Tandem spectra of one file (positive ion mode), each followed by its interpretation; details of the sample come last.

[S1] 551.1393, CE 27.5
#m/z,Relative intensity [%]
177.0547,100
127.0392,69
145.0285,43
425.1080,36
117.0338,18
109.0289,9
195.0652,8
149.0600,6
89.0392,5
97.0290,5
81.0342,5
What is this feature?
Likely formula C25H26O14 ([M+H]+, ion C25H27O14+). Confidence 0.99.
Fragment ions: 81.0342 = C5H5O+ | 89.0392 = C7H5+ | 97.0290 = C5H5O2+ | 109.0289 = C6H5O2+ | 117.0338 = C8H5O+ | 127.0392 = C6H7O3+ | 145.0285 = C9H5O2+ | 149.0600 = C9H9O2+ | 177.0547 = C10H9O3+ | 195.0652 = C10H11O4+ | 425.1080 = C19H21O11+

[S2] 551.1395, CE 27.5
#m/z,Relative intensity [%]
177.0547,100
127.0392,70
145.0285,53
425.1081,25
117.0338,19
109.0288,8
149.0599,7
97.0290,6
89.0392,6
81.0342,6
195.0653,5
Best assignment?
Likely formula C25H26O14 ([M+H]+, ion C25H27O14+). Confidence 0.98.
Fragment ions: 81.0342 = C5H5O+ | 89.0392 = C7H5+ | 97.0290 = C5H5O2+ | 109.0288 = C6H5O2+ | 117.0338 = C8H5O+ | 127.0392 = C6H7O3+ | 145.0285 = C9H5O2+ | 149.0599 = C9H9O2+ | 177.0547 = C10H9O3+ | 195.0653 = C10H11O4+ | 425.1081 = C19H21O11+

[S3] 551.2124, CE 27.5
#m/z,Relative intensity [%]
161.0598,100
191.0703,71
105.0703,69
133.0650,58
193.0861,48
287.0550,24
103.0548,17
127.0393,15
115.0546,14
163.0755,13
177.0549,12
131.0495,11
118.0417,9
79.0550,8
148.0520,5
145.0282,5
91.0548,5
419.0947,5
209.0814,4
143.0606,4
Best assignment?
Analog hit: a known compound | COc1ccc(C(OC2OC(CO)C(O)C(O)C2O)C(CO)Oc2ccc(C=CCO)cc2OC)cc1O | [M+H-H2O]+ | delta +30.0106 | +CH2O. (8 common, 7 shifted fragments) That gives C27H35O12+. The link is tentative. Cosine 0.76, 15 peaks.
Fragment ions: 79.0550 = C6H7+ | 91.0548 = C7H7+ | 103.0548 = C8H7+ | 105.0703 = C8H9+ | 115.0546 = C9H7+ | 127.0393 = C6H7O3+ | 131.0495 = C9H7O+ | 133.0650 = C9H9O+ | 161.0598 = C10H9O2+ | 163.0755 = C10H11O2+ | 177.0549 = C10H9O3+ | 191.0703 = C11H11O3+ | 193.0861 = C11H13O3+ | 209.0814 = C11H13O4+

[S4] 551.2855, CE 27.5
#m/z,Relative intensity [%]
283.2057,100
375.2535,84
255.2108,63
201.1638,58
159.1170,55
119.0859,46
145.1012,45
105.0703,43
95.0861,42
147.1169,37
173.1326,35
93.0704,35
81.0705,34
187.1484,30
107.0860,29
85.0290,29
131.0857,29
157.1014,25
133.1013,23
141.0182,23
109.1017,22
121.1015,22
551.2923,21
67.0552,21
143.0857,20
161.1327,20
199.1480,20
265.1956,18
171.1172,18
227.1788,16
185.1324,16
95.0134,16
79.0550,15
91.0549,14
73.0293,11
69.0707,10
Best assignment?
The ion is C29H43O10+. Confidence 0.96.
Fragment ions: 67.0552 = C5H7+ | 69.0707 = C5H9+ | 73.0293 = C3H5O2+ | 79.0550 = C6H7+ | 81.0705 = C6H9+ | 85.0290 = C4H5O2+ | 91.0549 = C7H7+ | 93.0704 = C7H9+ | 95.0134 = C5H3O2+ | 95.0861 = C7H11+ | 105.0703 = C8H9+ | 107.0860 = C8H11+ | 109.1017 = C8H13+ | 119.0859 = C9H11+ | 121.1015 = C9H13+ | 131.0857 = C10H11+ | 133.1013 = C10H13+ | 141.0182 = C6H5O4+ | 143.0857 = C11H11+ | 145.1012 = C11H13+ | 147.1169 = C11H15+ | 157.1014 = C12H13+ | 159.1170 = C12H15+ | 161.1327 = C12H17+ | 171.1172 = C13H15+ | 173.1326 = C13H17+ | 185.1324 = C14H17+ | 187.1484 = C14H19+ | 199.1480 = C15H19+ | 201.1638 = C15H21+ | 255.2108 = C19H27+ | 265.1956 = C20H25+ | 283.2057 = C20H27O+ | 375.2535 = C23H35O4+ | 551.2923 = C29H43O10+ precursor

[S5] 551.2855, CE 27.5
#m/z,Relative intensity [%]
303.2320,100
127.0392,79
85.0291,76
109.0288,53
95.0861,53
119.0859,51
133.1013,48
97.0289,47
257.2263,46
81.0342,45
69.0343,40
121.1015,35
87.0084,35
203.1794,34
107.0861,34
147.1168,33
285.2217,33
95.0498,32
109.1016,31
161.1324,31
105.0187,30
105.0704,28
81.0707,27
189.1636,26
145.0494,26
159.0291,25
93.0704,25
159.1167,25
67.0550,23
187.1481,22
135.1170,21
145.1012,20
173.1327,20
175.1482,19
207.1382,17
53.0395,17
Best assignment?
The ion is C29H43O10+. Confidence 0.93.
Fragment ions: 53.0395 = C4H5+ | 67.0550 = C5H7+ | 69.0343 = C4H5O+ | 81.0342 = C5H5O+ | 81.0707 = C6H9+ | 85.0291 = C4H5O2+ | 87.0084 = C3H3O3+ | 93.0704 = C7H9+ | 95.0498 = C6H7O+ | 95.0861 = C7H11+ | 97.0289 = C5H5O2+ | 105.0187 = C3H5O4+ | 105.0704 = C8H9+ | 107.0861 = C8H11+ | 109.0288 = C6H5O2+ | 109.1016 = C8H13+ | 119.0859 = C9H11+ | 121.1015 = C9H13+ | 127.0392 = C6H7O3+ | 133.1013 = C10H13+ | 135.1170 = C10H15+ | 145.0494 = C6H9O4+ | 145.1012 = C11H13+ | 147.1168 = C11H15+ | 159.0291 = C6H7O5+ | 159.1167 = C12H15+ | 161.1324 = C12H17+ | 173.1327 = C13H17+ | 175.1482 = C13H19+ | 187.1481 = C14H19+ | 189.1636 = C14H21+ | 203.1794 = C15H23+ | 207.1382 = C13H19O2+ | 257.2263 = C19H29+ | 285.2217 = C20H29O+ | 303.2320 = C20H31O2+

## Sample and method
Source given for the study: Solidago canadensis
Acquired on: Q Exactive
Data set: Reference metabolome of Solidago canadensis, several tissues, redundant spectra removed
